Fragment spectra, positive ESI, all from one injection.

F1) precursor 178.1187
72.0815	100	C4H10N+ loss of C2H6N2O3
103.0586	77
102.0553	47	C4H8NO2+ loss of C2H8N2O
118.0864	46	C5H12NO2+ loss of CH4N2O
56.0503	31	C3H6N+ loss of C3H10N2O3
57.0536	26
178.1216	19
88.0221	15
55.0549	7	C4H7+ loss of C2H9N3O3
119.0493	6
Interpretation: Composition C6H16N3O3+; not identified further. (p = 0.97). RT 73 s.
Candidates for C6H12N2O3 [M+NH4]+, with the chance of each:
N-carbamoyl-valine, CC(C)C(NC(N)=O)C(=O)O 0.38
none of these 0.62

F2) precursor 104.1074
104.1073	100	precursor
58.0659	56	C3H8N+ loss of C2H6O
60.0815	19	C3H10N+ loss of C2H4O
Interpretation: Composition C5H14NO+; not identified further. Likely class: Organonitrogen compounds. (p = 1.00). RT 73 s.

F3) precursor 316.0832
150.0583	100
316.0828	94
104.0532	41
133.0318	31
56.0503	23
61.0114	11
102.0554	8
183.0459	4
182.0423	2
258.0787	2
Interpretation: No annotation. RT 75 s.

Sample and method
Organism: Homo sapiens
Study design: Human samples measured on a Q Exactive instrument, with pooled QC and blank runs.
Sample metadata: method: Q Exactive
Project: data grenoble-08-06-2020-blabla
Keywords: chu
